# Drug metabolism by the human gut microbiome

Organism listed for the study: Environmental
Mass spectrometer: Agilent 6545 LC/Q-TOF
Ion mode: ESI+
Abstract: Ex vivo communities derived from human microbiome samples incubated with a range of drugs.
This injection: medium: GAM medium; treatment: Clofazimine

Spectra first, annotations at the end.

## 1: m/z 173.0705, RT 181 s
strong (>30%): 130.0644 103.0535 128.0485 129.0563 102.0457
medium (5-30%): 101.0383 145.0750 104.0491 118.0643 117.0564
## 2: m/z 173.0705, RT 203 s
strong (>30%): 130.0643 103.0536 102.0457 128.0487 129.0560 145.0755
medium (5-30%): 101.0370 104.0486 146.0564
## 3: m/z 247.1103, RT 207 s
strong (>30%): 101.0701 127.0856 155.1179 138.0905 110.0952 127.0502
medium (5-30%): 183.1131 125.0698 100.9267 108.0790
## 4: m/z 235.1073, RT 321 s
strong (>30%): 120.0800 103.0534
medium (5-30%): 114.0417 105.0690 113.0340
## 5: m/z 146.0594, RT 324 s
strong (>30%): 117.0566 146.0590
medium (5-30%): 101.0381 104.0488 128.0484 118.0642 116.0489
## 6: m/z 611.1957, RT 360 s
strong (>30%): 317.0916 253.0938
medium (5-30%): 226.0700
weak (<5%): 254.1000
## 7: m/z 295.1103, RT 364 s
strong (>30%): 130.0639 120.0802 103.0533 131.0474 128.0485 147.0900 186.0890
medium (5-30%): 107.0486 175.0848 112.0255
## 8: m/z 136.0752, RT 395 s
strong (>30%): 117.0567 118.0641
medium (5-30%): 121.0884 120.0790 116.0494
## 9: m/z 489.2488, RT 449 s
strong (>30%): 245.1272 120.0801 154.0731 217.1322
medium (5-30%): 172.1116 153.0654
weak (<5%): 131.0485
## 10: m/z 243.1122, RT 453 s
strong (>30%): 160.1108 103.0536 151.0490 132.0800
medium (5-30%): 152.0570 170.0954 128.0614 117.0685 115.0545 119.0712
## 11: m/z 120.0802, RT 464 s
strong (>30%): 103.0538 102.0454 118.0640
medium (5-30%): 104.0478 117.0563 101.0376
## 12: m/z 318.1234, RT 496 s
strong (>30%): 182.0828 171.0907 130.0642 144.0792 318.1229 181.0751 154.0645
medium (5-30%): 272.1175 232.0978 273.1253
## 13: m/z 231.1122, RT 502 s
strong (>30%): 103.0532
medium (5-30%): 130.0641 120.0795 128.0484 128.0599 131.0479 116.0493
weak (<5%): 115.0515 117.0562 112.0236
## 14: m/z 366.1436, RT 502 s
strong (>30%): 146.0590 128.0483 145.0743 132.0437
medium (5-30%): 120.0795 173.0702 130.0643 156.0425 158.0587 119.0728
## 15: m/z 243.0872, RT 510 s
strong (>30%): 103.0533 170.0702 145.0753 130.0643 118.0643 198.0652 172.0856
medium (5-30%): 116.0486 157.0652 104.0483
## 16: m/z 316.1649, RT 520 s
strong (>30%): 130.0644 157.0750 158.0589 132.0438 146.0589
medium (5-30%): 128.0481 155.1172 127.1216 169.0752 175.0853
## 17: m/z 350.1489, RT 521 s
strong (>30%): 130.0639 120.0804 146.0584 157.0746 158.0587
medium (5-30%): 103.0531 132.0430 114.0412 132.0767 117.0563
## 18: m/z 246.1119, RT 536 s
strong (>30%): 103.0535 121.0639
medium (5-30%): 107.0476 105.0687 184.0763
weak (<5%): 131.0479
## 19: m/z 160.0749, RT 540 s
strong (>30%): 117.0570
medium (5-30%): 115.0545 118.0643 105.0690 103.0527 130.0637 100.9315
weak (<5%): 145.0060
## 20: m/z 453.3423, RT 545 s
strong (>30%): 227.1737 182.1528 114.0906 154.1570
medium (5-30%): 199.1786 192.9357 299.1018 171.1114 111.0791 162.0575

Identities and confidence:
1 (173.0705): Composition C10H9N2O+; not identified further. Class: Quinolines and derivatives. Confidence 1.00.
Fragment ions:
  101.0383 = C8H5+ (C2H4N2O lost)
  102.0457 = C8H6+•
  103.0535 = C8H7+ (C2H2N2O lost)
  118.0643 = C8H8N+ (C2HNO lost)
  128.0485 = C9H6N+ (CH3NO lost)
  129.0563 = C9H7N+•
  130.0644 = C9H8N+ (HNCO lost)
  145.0750 = C9H9N2+ (CO lost)
2 (173.0705): Composition C10H9N2O+; not identified further. Class: Quinolines and derivatives.
Fragment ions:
  102.0457 = C8H6+•
  103.0536 = C8H7+ (C2H2N2O lost)
  104.0486 = C7H6N+ (C3H3NO lost)
  128.0487 = C9H6N+ (CH3NO lost)
  129.0560 = C9H7N+•
  130.0643 = C9H8N+ (HNCO lost)
  145.0755 = C9H9N2+ (CO lost)
3 (247.1103): C10H19N2O3S+; most likely C10H18N2O3S as [M+H]+. No structure assigned. Class: Carboxylic acids and derivatives. Confidence 0.94.
Fragment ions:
  101.0701 = C4H9N2O+
  110.0952 = C7H12N+
  125.0698 = C6H9N2O+
  127.0502 = C5H7N2O2+
  127.0856 = C6H11N2O+
  138.0905 = C8H12NO+
  155.1179 = C8H15N2O+ (C2H4O2S lost)
4 (235.1073): C12H15N2O3+; most likely C12H14N2O3 as [M+H]+. No structure assigned. Class: Carboxylic acids and derivatives.
Fragment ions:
  103.0534 = C8H7+
  105.0690 = C8H9+
  113.0340 = C4H5N2O2+
  120.0800 = C8H10N+
Candidates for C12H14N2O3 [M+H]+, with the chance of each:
  CYCLO(-PHE-SER), O=C1NC(Cc2ccccc2)C(=O)NC1CO (43%)
  6-benzyl-3-hydroxy-3-methylpiperazine-2,5-dione, CC1(O)NC(=O)C(Cc2ccccc2)NC1=O (6%)
  NC(CO)C1=NC(Cc2ccccc2)C(=O)O1 (in silico) (3%)
  not listed (48%)
5 (146.0594): Composition C9H8NO+; not identified further. Confidence 1.00.
Fragment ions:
  101.0381 = C8H5+ (CH3NO lost)
  104.0488 = C7H6N+ (C2H2O lost)
  116.0489 = C8H6N+ (CH2O lost)
  117.0566 = C8H7N+•
  118.0642 = C8H8N+ (CO lost)
  128.0484 = C9H6N+ (H2O lost)
  146.0590 = precursor
6 (611.1957): C28H36N4NaO6S2+; most likely C14H18N2O3S as [2M+Na]+. No structure assigned. Class: Carboxylic acids and derivatives. Another ion of the same compound would help confirm this.
Fragment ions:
  226.0700 = C10H12NO5+
  253.0938 = C13H14N2NaO2+
7 (295.1103): C14H19N2O3S+; most likely C14H18N2O3S as [M+H]+. No structure assigned. Class: Carboxylic acids and derivatives.
Fragment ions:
  103.0533 = C8H7+
  107.0486 = C7H7O+
  112.0255 = C4H4N2O2+•
  120.0802 = C8H10N+
  128.0485 = C9H6N+
  130.0639 = C9H8N+
8 (136.0752): Composition C8H10NO+; not identified further. Possibly formed in the source.
Fragment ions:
  117.0567 = C8H7N+•
  118.0641 = C8H8N+ (H2O lost)
9 (489.2488): Composition C28H33N4O4+; not identified further. Class: Carboxylic acids and derivatives.
Fragment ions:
  120.0801 = C8H10N+
  131.0485 = C9H7O+
  153.0654 = C7H9N2O2+
  154.0731 = C7H10N2O2+•
  172.1116 = C12H14N+
  217.1322 = C13H17N2O+
  245.1272 = C14H17N2O2+
10 (243.1122): C14H15N2O2+; most likely C14H14N2O2 as [M+H]+. No structure assigned. Confidence 0.94.
Fragment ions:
  103.0536 = C8H7+
  115.0545 = C9H7+
  117.0685 = C9H9+
  128.0614 = C10H8+•
  132.0800 = C9H10N+
  151.0490 = C7H7N2O2+ (C7H8 lost)
  152.0570 = C7H8N2O2+•
  160.1108 = C11H14N+ (C3HNO2 lost)
  170.0954 = C12H12N+ (C2H3NO2 lost)
Candidates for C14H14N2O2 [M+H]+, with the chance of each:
  cyclo(6,7-en-Pro-Phe), O=C1NC(Cc2ccccc2)C(=O)N2CCC=C12 (18%)
  not listed (82%)
11 (120.0802): Composition C8H10N+; not identified further. Possibly formed in the source. Confidence 1.00.
Fragment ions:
  102.0454 = C8H6+•
  103.0538 = C8H7+ (NH3 lost)
12 (318.1234): Composition C19H16N3O2+; not identified further.
Fragment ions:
  130.0642 = C9H8N+
  144.0792 = C10H10N+
  154.0645 = C11H8N+
  171.0907 = C11H11N2+
  181.0751 = C12H9N2+
  182.0828 = C12H10N2+•
  232.0978 = C16H12N2+•
  272.1175 = C18H14N3+ (CH2O2 lost)
  273.1253 = C18H15N3+•
  318.1229 = precursor
13 (231.1122): C13H15N2O2+; most likely C13H14N2O2 as [M+H]+. No structure assigned.
Fragment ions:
  103.0532 = C8H7+
  116.0493 = C8H6N+
  120.0795 = C8H10N+
  128.0484 = C9H6N+
  130.0641 = C9H8N+
  131.0479 = C9H7O+
14 (366.1436): C20H20N3O4+; most likely C20H19N3O4 as [M+H]+. No structure assigned. Confidence 0.96.
Fragment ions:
  120.0795 = C8H10N+
  128.0483 = C9H6N+
  130.0643 = C9H8N+
  132.0437 = C8H6NO+
  146.0590 = C9H8NO+
  158.0587 = C10H8NO+
  173.0702 = C10H9N2O+
Candidates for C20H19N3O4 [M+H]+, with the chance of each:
  2R, 3R-dioxeto-Cyclo-(L-Trp-Phe), O=C1NC(CC23OOC2Nc2ccccc23)C(=O)NC1Cc1ccccc1 (8%)
  Raistrickindole A, O=C1C(Cc2ccccc2)N=C(O)C2CC3(O)c4ccccc4NC3ON12 (6%)
  O=C1NC(CC2(O)C(=O)Nc3ccccc32)C(=O)NC1Cc1ccccc1 (in silico) (3%)
  not listed (83%)
15 (243.0872): C12H10N4O2, seen as [M+H]+. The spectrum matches lumichrome, Cc1cc2nc3[nH]c(=O)[nH]c(=O)c3nc2cc1C (MSI level 2). Class: Organoheterocyclic compounds / Pteridines and derivatives.
Fragment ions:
  103.0533 = C8H7+
  104.0483 = C7H6N+
  116.0486 = C8H6N+
  118.0643 = C8H8N+
  130.0643 = C9H8N+
  145.0753 = C9H9N2+ (C3H2N2O2 lost)
  170.0702 = C10H8N3+ (C2H3NO2 lost)
  172.0856 = C10H10N3+ (C2HNO2 lost)
  198.0652 = C11H8N3O+ (CH3NO lost)
16 (316.1649): C17H22N3O3+; most likely C17H21N3O3 as [M+H]+. No structure assigned. Class: Indoles and derivatives.
Fragment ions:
  127.1216 = C7H15N2+
  128.0481 = C9H6N+
  130.0644 = C9H8N+
  132.0438 = C8H6NO+
  146.0589 = C9H8NO+
  155.1172 = C8H15N2O+
  157.0750 = C10H9N2+
  158.0589 = C10H8NO+
  169.0752 = C11H9N2+
  175.0853 = C10H11N2O+
Candidates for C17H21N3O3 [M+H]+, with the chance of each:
  CC(C)CC1NC(=O)C2CC3(O)c4ccccc4NC3N2C1=O (47%)
  CC(C)CC1NC(=O)C2CC3c4ccccc4NC3(O)N2C1=O (in silico) (4%)
  CCC(C)C1NC(=O)C2CC3(O)c4ccccc4NC3N2C1=O (in silico) (3%)
  not listed (46%)
17 (350.1489): C20H20N3O3+; most likely C20H19N3O3 as [M+H]+. No structure assigned. Class: Indoles and derivatives. Confidence 0.96.
Fragment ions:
  103.0531 = C8H7+
  117.0563 = C8H7N+•
  120.0804 = C8H10N+
  130.0639 = C9H8N+
  132.0430 = C8H6NO+
  132.0767 = C4H10N3O2+
  157.0746 = C10H9N2+
  158.0587 = C10H8NO+
Candidates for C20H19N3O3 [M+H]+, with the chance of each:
  O=C1NC(Cc2ccccc2)C(=O)N2C1CC1(O)c3ccccc3NC21 (60%)
  not listed (40%)
18 (246.1119): Composition C14H16NO3+; not identified further.
Fragment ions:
  103.0535 = C8H7+
  105.0687 = C8H9+
  121.0639 = C8H9O+
  131.0479 = C9H7O+
19 (160.0749): C10H10NO+; most likely C10H9NO as [M+H]+. No structure assigned. Confidence 0.98.
Fragment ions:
  105.0690 = C8H9+ (C2HNO lost)
  115.0545 = C9H7+ (CH3NO lost)
  117.0570 = C8H7N+•
  118.0643 = C8H8N+ (C2H2O lost)
  130.0637 = C9H8N+ (CH2O lost)
Candidates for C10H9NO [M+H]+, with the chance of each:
  Indole-3-acetaldehyde, O=CCc1c[nH]c2ccccc12 (14%)
  not listed (86%)
20 (453.3423): Composition C24H45N4O4+; not identified further. Class: Carboxylic acids and derivatives. Confidence 0.99.
Fragment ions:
  114.0906 = C6H12NO+
  171.1114 = C8H15N2O2+
  182.1528 = C11H20NO+
  227.1737 = C12H23N2O2+
